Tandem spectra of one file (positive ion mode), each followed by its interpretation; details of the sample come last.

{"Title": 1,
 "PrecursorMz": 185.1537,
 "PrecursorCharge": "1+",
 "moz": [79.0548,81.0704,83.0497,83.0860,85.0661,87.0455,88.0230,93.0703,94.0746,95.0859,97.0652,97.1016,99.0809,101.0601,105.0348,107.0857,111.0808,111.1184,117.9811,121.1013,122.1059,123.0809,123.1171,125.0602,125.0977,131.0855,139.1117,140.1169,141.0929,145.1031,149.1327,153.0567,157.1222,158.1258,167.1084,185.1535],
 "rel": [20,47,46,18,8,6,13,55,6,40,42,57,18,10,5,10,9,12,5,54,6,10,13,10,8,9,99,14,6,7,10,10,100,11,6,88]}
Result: C11H21O2+; most likely C11H20O2 as [M+H]+. No structure assigned. Estimated probability 0.90. RT = 5.2 min.
Peak formulas, by exact mass: m/z 79.0548 C6H7+; m/z 81.0704 C6H9+; m/z 83.0497 C5H7O+; m/z 83.0860 C6H11+; m/z 93.0703 C7H9+ loss of C4H12O2; m/z 95.0859 C7H11+ loss of C4H10O2; m/z 97.0652 C6H9O+ loss of C5H12O; m/z 97.1016 C7H13+ loss of C4H8O2; m/z 99.0809 C6H11O+ loss of C5H10O; m/z 101.0601 C5H9O2+ loss of C6H12; m/z 107.0857 C8H11+ loss of C3H10O2; m/z 111.0808 C7H11O+ loss of C4H10O; m/z 121.1013 C9H13+ loss of C2H8O2; m/z 123.0809 C8H11O+ loss of C3H10O; m/z 123.1171 C9H15+ loss of C2H6O2; m/z 139.1117 C9H15O+ loss of C2H6O; m/z 149.1327 C11H17+ loss of 2 H2O; m/z 157.1222 C9H17O2+ loss of C2H4; m/z 185.1535 C11H21O2+ precursor

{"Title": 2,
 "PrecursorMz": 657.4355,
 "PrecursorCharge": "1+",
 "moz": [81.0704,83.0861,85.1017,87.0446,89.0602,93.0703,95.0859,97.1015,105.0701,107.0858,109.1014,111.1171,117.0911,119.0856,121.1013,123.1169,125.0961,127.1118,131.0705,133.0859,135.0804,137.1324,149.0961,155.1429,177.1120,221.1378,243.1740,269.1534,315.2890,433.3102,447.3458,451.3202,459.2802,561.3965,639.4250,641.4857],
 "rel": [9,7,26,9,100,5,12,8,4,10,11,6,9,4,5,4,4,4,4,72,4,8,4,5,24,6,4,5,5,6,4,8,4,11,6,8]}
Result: C39H61O8+ fits the precursor and fragments; [M+H]+ of C39H60O8. Structure not assigned. RT = 5.5 min.
Peak formulas, by exact mass: m/z 81.0704 C6H9+; m/z 83.0861 C6H11+; m/z 85.1017 C6H13+; m/z 87.0446 C4H7O2+; m/z 93.0703 C7H9+; m/z 95.0859 C7H11+; m/z 97.1015 C7H13+; m/z 105.0701 C8H9+; m/z 107.0858 C8H11+; m/z 109.1014 C8H13+; m/z 111.1171 C8H15+; m/z 117.0911 C6H13O2+; m/z 119.0856 C9H11+; m/z 121.1013 C9H13+; m/z 123.1169 C9H15+; m/z 125.0961 C8H13O+; m/z 137.1324 C10H17+; m/z 155.1429 C10H19O+; m/z 243.1740 C17H23O+; m/z 269.1534 C18H21O2+; m/z 315.2890 C19H39O3+; m/z 433.3102 C30H41O2+; m/z 447.3458 C28H47O4+; m/z 451.3202 C30H43O3+; m/z 561.3965 C37H53O4+ loss of C2H8O4; m/z 639.4250 C39H59O7+ loss of H2O

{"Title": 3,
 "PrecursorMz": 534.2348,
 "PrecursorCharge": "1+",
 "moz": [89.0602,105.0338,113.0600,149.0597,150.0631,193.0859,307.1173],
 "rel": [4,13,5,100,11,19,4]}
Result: C27H36NO10+; most likely C27H32O10 as [M+NH4]+. No structure assigned. Likely class: Benzene and substituted derivatives. Estimated probability 0.91. RT = 5.2 min.
Candidates for C27H32O10 [M+NH4]+, with the chance of each: O=C(CCCC(=O)OCCOCCOC(=O)c1ccccc1)OCCOCCOC(=O)c1ccccc1 (in silico): 0.17; CC(CC(=O)OCCOCCOC(=O)c1ccccc1)C(=O)OCCOCCOC(=O)c1ccccc1 (in silico): 0.03; not listed: 0.80
Peak formulas, by exact mass: m/z 89.0602 C4H9O2+; m/z 105.0338 C7H5O+; m/z 113.0600 C6H9O2+; m/z 149.0597 C9H9O2+; m/z 193.0859 C11H13O3+

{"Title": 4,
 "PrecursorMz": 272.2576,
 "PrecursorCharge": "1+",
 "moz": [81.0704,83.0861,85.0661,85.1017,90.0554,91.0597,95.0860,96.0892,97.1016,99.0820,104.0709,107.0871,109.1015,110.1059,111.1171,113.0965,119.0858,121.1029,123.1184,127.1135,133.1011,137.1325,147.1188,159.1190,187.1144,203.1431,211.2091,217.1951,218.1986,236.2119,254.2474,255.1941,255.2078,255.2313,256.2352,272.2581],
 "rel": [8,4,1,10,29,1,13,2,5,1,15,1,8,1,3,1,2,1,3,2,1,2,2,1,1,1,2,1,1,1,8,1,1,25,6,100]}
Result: The ion is C16H34NO2+. Estimated probability 1.00. RT = 5.3 min.
Peak formulas, by exact mass: m/z 81.0704 C6H9+; m/z 83.0861 C6H11+; m/z 85.1017 C6H13+; m/z 90.0554 C3H8NO2+; m/z 95.0860 C7H11+; m/z 97.1016 C7H13+; m/z 104.0709 C4H10NO2+; m/z 109.1015 C8H13+; m/z 111.1171 C8H15+; m/z 113.0965 C7H13O+; m/z 119.0858 C9H11+; m/z 133.1011 C10H13+; m/z 137.1325 C10H17+; m/z 254.2474 C16H32NO+ loss of H2O; m/z 255.2313 C16H31O2+ loss of NH3; m/z 272.2581 C16H34NO2+ precursor

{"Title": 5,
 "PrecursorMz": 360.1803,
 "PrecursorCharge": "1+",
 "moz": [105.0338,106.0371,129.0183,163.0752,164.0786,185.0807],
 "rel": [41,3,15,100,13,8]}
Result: The ion is C20H26NO5+. Likely class: Benzene and substituted derivatives. Estimated probability 0.92. RT = 5.4 min.
Peak formulas, by exact mass: m/z 105.0338 C7H5O+; m/z 129.0183 C5H5O4+; m/z 163.0752 C10H11O2+; m/z 185.0807 C9H13O4+

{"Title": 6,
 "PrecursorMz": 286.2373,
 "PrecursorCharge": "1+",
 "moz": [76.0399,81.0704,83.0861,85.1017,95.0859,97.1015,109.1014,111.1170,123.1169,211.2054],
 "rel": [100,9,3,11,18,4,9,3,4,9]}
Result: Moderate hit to Gly-C14:0, CCCCCCCCCCCCCC(=O)NCC(=O)O; C16H31NO3 as [M+H]+. The formula is firmer than the structure. Chain, branch and double-bond positions are not determined. Class: Organic acids and derivatives / Carboxylic acids and derivatives. RT = 5.3 min.
Peak formulas, by exact mass: m/z 76.0399 C2H6NO2+; m/z 81.0704 C6H9+; m/z 85.1017 C6H13+; m/z 95.0859 C7H11+; m/z 97.1015 C7H13+; m/z 109.1014 C8H13+; m/z 123.1169 C9H15+; m/z 211.2054 C14H27O+ loss of C2H5NO2

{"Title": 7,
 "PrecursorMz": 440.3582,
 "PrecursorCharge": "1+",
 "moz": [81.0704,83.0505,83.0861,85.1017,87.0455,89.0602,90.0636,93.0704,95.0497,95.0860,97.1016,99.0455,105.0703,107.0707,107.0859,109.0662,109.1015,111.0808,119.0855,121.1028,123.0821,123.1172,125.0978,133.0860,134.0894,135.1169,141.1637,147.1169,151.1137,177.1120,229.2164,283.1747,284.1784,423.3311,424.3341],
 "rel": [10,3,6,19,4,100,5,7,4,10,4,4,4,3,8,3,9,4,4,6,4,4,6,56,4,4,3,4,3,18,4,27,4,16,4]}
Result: C22H50NO7+; most likely C22H46O7 as [M+NH4]+. No structure assigned. Likely class: Organooxygen compounds. Estimated probability 0.98. RT = 5.3 min.
Candidates for C22H46O7 [M+NH4]+, with the chance of each: CCCCCCCCCCOCCOCCOCCOCCOCCOCCO: 0.44; CC(C)CCCCCCCOCCOCCOCCOCCOCCOCCO: 0.05; not listed: 0.51
Peak formulas, by exact mass: m/z 81.0704 C6H9+; m/z 83.0861 C6H11+; m/z 85.1017 C6H13+; m/z 89.0602 C4H9O2+; m/z 93.0704 C7H9+; m/z 95.0860 C7H11+; m/z 97.1016 C7H13+; m/z 107.0859 C8H11+; m/z 109.1015 C8H13+; m/z 133.0860 C6H13O3+; m/z 135.1169 C10H15+; m/z 147.1169 C11H15+; m/z 177.1120 C8H17O4+; m/z 229.2164 C14H29O2+; m/z 283.1747 C12H27O7+; m/z 423.3311 C22H47O7+ loss of NH3

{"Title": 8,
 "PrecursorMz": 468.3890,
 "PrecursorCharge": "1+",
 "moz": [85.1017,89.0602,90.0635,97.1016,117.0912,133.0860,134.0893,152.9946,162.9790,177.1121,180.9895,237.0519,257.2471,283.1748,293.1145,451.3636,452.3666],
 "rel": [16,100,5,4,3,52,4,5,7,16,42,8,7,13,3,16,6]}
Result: C24H54NO7+; most likely C24H50O7 as [M+NH4]+. No structure assigned. Likely class: Organooxygen compounds. Estimated probability 0.94. RT = 5.5 min.
Candidates for C24H50O7 [M+NH4]+, with the chance of each: Hexaethylene glycol monododecyl ether, CCCCCCCCCCCCOCCOCCOCCOCCOCCOCCO: 0.44; not listed: 0.56
Peak formulas, by exact mass: m/z 85.1017 C6H13+; m/z 257.2471 C16H33O2+; m/z 283.1748 C12H27O7+; m/z 451.3636 C24H51O7+ loss of NH3

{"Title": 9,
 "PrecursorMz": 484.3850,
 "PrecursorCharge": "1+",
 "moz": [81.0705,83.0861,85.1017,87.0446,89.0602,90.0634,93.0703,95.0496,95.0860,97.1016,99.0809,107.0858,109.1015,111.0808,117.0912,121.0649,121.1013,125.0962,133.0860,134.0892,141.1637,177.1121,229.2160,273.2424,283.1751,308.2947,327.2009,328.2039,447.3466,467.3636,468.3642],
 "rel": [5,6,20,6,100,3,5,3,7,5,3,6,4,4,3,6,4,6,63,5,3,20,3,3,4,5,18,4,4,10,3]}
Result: C24H54NO8+; most likely C24H50O8 as [M+NH4]+. No structure assigned. Likely class: Organooxygen compounds. Estimated probability 0.98. RT = 5.2 min.
Candidates for C24H50O8 [M+NH4]+, with the chance of each: CCCCCCCCCCOCCOCCOCCOCCOCCOCCOCCO: 0.50; not listed: 0.50
Peak formulas, by exact mass: m/z 81.0705 C6H9+; m/z 83.0861 C6H11+; m/z 85.1017 C6H13+; m/z 87.0446 C4H7O2+; m/z 89.0602 C4H9O2+; m/z 93.0703 C7H9+; m/z 95.0860 C7H11+; m/z 97.1016 C7H13+; m/z 107.0858 C8H11+; m/z 109.1015 C8H13+; m/z 121.0649 C8H9O+; m/z 125.0962 C8H13O+; m/z 133.0860 C6H13O3+; m/z 177.1121 C8H17O4+; m/z 283.1751 C12H27O7+; m/z 327.2009 C14H31O8+

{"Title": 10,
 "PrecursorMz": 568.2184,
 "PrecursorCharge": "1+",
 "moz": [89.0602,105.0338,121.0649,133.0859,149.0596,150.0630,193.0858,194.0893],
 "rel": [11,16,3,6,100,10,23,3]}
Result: C30H34NO10+; most likely C30H30O10 as [M+NH4]+. No structure assigned. Estimated probability 0.90. RT = 5.3 min.
Candidates for C30H30O10 [M+NH4]+, with the chance of each: O=C(OCCOCCOC(=O)c1ccccc1C(=O)OCCOCCOC(=O)c1ccccc1)c1ccccc1 (in silico): 0.18; not listed: 0.82
Peak formulas, by exact mass: m/z 89.0602 C4H9O2+; m/z 105.0338 C7H5O+; m/z 133.0859 C6H13O3+; m/z 149.0596 C9H9O2+; m/z 193.0858 C11H13O3+

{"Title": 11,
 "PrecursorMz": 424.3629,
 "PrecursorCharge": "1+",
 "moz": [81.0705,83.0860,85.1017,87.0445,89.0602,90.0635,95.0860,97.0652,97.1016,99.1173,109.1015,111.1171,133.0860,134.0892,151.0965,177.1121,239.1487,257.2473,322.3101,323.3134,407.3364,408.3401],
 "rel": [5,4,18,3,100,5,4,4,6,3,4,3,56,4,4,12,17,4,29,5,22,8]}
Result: The ion is C22H50NO6+. Likely class: Organooxygen compounds. Estimated probability 1.00. RT = 5.4 min.
Peak formulas, by exact mass: m/z 81.0705 C6H9+; m/z 83.0860 C6H11+; m/z 85.1017 C6H13+; m/z 95.0860 C7H11+; m/z 97.0652 C6H9O+; m/z 97.1016 C7H13+; m/z 239.1487 C10H23O6+; m/z 322.3101 C21H40NO+; m/z 407.3364 C22H47O6+ loss of NH3

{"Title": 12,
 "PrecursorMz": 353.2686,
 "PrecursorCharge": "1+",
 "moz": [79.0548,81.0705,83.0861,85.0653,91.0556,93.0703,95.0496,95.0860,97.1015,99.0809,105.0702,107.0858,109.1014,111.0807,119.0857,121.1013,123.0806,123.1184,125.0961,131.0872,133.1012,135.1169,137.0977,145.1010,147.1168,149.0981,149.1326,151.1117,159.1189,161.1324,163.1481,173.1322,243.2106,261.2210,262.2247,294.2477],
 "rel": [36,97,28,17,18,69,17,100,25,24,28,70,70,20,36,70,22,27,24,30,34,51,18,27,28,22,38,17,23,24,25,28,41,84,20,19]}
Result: C21H37O4+; most likely C21H36O4 as [M+H]+. No structure assigned. Estimated probability 0.99. RT = 5.1 min.
Peak formulas, by exact mass: m/z 79.0548 C6H7+; m/z 81.0705 C6H9+; m/z 83.0861 C6H11+; m/z 85.0653 C5H9O+; m/z 93.0703 C7H9+; m/z 95.0496 C6H7O+; m/z 95.0860 C7H11+; m/z 97.1015 C7H13+; m/z 99.0809 C6H11O+; m/z 105.0702 C8H9+; m/z 107.0858 C8H11+; m/z 109.1014 C8H13+; m/z 111.0807 C7H11O+; m/z 119.0857 C9H11+; m/z 121.1013 C9H13+; m/z 123.0806 C8H11O+; m/z 125.0961 C8H13O+; m/z 133.1012 C10H13+; m/z 135.1169 C10H15+; m/z 145.1010 C11H13+; m/z 147.1168 C11H15+; m/z 149.1326 C11H17+; m/z 151.1117 C10H15O+; m/z 161.1324 C12H17+; m/z 163.1481 C12H19+; m/z 173.1322 C13H17+; m/z 243.2106 C18H27+; m/z 261.2210 C18H29O+ loss of C3H8O3

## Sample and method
Sample origin: Homo sapiens
MS platform: Q Exactive
Preparation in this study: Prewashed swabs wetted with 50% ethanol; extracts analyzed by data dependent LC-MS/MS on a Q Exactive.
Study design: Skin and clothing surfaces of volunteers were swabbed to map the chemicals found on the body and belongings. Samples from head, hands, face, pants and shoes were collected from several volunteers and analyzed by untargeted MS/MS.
Extract: 50% ethanol swab
Material: skin and surface swab
Data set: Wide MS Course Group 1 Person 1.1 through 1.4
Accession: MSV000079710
